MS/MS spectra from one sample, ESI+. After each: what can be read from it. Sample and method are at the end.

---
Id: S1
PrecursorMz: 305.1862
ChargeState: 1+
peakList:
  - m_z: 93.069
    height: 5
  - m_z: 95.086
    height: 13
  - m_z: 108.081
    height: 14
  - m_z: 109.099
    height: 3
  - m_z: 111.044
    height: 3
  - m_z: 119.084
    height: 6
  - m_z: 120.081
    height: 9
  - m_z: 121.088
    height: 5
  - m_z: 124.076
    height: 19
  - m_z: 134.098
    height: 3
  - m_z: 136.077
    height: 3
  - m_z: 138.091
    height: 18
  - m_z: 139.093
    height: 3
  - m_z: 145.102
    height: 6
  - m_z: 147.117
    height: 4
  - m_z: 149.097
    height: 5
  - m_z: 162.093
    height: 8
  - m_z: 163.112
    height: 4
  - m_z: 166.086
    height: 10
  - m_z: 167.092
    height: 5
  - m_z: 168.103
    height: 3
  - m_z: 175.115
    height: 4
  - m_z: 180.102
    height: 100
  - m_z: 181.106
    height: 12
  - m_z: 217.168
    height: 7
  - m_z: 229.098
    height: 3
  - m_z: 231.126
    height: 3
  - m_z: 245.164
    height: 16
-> Composition C17H25N2O3+; not identified further. (p = 0.98). Elutes at 3.7 min.
Fragment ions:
m/z 93.069 C7H9+
m/z 95.086 C7H11+
m/z 108.081 C7H10N+
m/z 120.081 C8H10N+
m/z 124.076 C7H10NO+
m/z 138.091 C8H12NO+
m/z 145.102 C11H13+
m/z 149.097 C10H13O+
m/z 162.093 C10H12NO+
m/z 166.086 C9H12NO2+
m/z 180.102 C10H14NO2+

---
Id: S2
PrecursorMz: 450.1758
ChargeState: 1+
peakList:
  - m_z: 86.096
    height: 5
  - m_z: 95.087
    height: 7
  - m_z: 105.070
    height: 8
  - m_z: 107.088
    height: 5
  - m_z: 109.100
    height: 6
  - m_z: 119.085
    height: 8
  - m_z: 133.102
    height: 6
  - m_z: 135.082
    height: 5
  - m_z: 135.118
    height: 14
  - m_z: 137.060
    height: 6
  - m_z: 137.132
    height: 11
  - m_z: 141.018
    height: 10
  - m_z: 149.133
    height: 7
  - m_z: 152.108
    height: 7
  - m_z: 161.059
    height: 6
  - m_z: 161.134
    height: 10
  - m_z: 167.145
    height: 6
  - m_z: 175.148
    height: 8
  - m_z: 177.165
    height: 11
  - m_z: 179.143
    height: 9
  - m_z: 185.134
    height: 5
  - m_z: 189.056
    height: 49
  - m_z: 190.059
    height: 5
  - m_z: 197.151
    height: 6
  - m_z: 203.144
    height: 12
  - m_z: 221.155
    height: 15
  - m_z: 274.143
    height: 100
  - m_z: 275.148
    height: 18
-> C22H28NO9+; most likely C22H27NO9 as [M+H]+. No structure assigned. (p = 0.94). Elutes at 3.9 min.
Structure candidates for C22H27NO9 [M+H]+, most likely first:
O=C(O)C1OC(Oc2cc(C=CC=CC(=O)N3CCCCC3)ccc2O)C(O)C(O)C1O: 0.19
O=C(O)C1OC(Oc2ccc(C=CC=CC(=O)N3CCCCC3)cc2O)C(O)C(O)C1O (in silico): 0.07
other: 0.74
Fragment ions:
m/z 86.096 C5H12N+
m/z 95.087 C7H11+
m/z 105.070 C8H9+
m/z 119.085 C9H11+
m/z 133.102 C10H13+
m/z 135.082 C9H11O+
m/z 135.118 C10H15+
m/z 137.060 C8H9O2+
m/z 137.132 C10H17+
m/z 141.018 C6H5O4+
m/z 149.133 C11H17+
m/z 152.108 C9H14NO+
m/z 161.059 C10H9O2+
m/z 177.165 C13H21+
m/z 179.143 C12H19O+
m/z 189.056 C11H9O3+
m/z 203.144 C14H19O+
m/z 221.155 C14H21O2+
m/z 274.143 C16H20NO3+

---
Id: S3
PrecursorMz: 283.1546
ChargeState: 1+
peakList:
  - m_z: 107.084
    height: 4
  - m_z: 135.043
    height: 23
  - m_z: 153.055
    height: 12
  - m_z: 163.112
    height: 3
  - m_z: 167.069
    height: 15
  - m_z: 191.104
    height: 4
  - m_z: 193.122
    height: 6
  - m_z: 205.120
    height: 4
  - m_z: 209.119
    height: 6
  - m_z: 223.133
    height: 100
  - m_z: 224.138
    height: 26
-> Composition C15H23O5+; not identified further. Another ion of the same compound would help confirm this. (p = 0.92). Elutes at 6.1 min.
Fragment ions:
m/z 153.055 C8H9O3+
m/z 209.119 C12H17O3+
m/z 223.133 C13H19O3+

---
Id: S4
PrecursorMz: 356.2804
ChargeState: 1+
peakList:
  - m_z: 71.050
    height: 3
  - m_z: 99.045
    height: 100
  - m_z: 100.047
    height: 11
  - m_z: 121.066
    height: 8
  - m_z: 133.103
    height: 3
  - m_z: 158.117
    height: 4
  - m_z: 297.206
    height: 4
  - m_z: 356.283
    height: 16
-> Composition C20H38NO4+; not identified further. (p = 0.95). Elutes at 5.7 min.
Fragment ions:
m/z 99.045 C5H7O2+
m/z 121.066 C8H9O+
m/z 356.283 precursor

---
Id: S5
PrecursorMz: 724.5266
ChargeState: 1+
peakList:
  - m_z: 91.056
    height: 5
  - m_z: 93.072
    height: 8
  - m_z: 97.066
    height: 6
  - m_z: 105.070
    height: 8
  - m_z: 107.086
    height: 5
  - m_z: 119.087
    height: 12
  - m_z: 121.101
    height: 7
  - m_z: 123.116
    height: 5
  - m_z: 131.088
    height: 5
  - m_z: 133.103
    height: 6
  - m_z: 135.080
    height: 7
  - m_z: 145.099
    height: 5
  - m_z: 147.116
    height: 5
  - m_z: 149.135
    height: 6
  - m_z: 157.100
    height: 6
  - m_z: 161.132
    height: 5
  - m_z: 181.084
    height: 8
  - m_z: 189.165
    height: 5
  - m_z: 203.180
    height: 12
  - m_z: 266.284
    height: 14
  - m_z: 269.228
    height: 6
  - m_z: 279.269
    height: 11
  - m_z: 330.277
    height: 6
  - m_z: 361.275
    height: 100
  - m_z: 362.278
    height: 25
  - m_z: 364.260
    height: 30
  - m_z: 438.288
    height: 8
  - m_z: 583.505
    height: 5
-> Composition C41H75NO7P+; not identified further. Likely class: Glycerophospholipids. (p = 1.00). Elutes at 9.6 min.
Fragment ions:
m/z 97.066 C6H9O+
m/z 105.070 C8H9+
m/z 107.086 C8H11+
m/z 119.087 C9H11+
m/z 121.101 C9H13+
m/z 135.080 C9H11O+
m/z 147.116 C11H15+
m/z 161.132 C12H17+
m/z 189.165 C14H21+
m/z 203.180 C15H23+
m/z 266.284 C18H36N+
m/z 269.228 C20H29+
m/z 279.269 C19H35O+
m/z 361.275 C23H37O3+

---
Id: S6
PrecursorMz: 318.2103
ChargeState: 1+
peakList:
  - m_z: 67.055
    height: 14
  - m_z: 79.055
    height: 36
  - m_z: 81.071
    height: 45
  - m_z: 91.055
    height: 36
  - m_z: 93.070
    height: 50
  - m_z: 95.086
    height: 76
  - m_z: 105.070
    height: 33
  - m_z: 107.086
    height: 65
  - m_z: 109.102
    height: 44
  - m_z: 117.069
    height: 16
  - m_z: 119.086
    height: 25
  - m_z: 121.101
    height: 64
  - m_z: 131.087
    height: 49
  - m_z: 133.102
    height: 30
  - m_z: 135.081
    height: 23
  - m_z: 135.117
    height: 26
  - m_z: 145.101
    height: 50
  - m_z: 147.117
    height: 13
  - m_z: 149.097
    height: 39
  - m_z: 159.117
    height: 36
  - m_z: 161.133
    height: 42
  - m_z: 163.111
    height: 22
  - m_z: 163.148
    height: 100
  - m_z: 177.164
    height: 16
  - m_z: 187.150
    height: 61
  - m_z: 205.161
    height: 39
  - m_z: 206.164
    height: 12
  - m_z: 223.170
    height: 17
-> Best ion formula, uncertain: C16H32NO3S+. (p = 0.50). Elutes at 4.1 min.
Fragment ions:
m/z 67.055 C5H7+
m/z 79.055 C6H7+
m/z 81.071 C6H9+
m/z 91.055 C7H7+
m/z 93.070 C7H9+
m/z 95.086 C7H11+
m/z 105.070 C8H9+
m/z 107.086 C8H11+
m/z 109.102 C8H13+
m/z 119.086 C9H11+
m/z 121.101 C9H13+
m/z 131.087 C10H11+
m/z 133.102 C10H13+
m/z 135.081 C9H11O+
m/z 135.117 C10H15+
m/z 145.101 C11H13+
m/z 147.117 C11H15+
m/z 149.097 C10H13O+
m/z 159.117 C12H15+
m/z 161.133 C12H17+
m/z 163.148 C12H19+
m/z 177.164 C13H21+
m/z 187.150 C14H19+
m/z 223.170 C14H23O2+

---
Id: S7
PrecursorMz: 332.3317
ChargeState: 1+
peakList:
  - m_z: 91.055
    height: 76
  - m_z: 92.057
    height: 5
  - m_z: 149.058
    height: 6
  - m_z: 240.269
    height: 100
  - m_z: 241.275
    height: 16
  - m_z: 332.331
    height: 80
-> Composition C23H42N+; not identified further. (p = 1.00). Elutes at 7.1 min.
Fragment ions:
m/z 91.055 C7H7+
m/z 240.269 C16H34N+
m/z 332.331 precursor

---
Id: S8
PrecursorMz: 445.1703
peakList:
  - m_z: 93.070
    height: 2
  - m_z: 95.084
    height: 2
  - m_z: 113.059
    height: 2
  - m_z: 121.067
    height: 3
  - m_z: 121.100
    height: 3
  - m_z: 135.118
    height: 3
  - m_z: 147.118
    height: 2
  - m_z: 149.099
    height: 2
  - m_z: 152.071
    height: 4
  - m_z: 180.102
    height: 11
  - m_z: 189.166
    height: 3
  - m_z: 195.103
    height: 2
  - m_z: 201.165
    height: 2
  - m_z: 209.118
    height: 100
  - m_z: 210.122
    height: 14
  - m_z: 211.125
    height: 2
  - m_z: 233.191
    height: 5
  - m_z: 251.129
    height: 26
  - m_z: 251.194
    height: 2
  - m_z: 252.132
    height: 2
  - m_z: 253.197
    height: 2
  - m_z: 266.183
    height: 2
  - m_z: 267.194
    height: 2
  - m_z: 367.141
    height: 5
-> No annotation. Elutes at 4.7 min.

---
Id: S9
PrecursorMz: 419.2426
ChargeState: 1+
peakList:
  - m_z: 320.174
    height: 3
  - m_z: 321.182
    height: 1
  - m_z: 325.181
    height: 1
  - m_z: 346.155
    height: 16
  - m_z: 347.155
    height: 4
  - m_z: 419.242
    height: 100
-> C23H32N4NaO2+; most likely C23H32N4O2 as [M+Na]+. No structure assigned. Another ion of the same compound would help confirm this. (p = 0.92). Elutes at 5.7 min.
Fragment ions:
m/z 320.174 C18H23N3NaO+
m/z 346.155 C19H21N3NaO2+
m/z 419.242 precursor

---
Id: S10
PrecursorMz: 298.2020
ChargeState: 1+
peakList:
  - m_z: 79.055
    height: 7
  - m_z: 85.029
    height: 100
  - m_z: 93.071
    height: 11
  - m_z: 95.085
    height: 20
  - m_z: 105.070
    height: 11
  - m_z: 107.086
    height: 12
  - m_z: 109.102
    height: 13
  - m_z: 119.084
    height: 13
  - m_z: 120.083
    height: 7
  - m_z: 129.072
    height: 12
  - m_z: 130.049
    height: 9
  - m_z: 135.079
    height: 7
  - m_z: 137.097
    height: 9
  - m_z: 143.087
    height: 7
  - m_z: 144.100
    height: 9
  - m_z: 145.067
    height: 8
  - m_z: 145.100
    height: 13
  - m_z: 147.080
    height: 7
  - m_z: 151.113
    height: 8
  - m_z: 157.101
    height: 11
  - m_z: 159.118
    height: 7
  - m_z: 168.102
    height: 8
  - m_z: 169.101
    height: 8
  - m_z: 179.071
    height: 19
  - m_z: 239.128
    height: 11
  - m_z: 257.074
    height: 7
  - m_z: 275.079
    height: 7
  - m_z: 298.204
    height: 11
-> Composition C16H28NO4+; not identified further. (p = 0.98). Elutes at 3.8 min.
Fragment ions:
m/z 79.055 C6H7+
m/z 85.029 C4H5O2+
m/z 93.071 C7H9+
m/z 95.085 C7H11+
m/z 105.070 C8H9+
m/z 107.086 C8H11+
m/z 109.102 C8H13+
m/z 137.097 C9H13O+
m/z 147.080 C10H11O+
m/z 151.113 C10H15O+
m/z 157.101 C12H13+
m/z 159.118 C12H15+
m/z 168.102 C9H14NO2+
m/z 239.128 C13H19O4+
m/z 298.204 precursor

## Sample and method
Organism: Homo sapiens
Mass spectrometer: maXis
Study design: Human urine from 10 individuals was aliquoted in biological triplicates and stored under five different conditions. The study compares how storage method affects the urine metabolome.
Material: urine
Treatment: storage in fridge for 24 hours
Project: Urine Storage Study 5.16.22
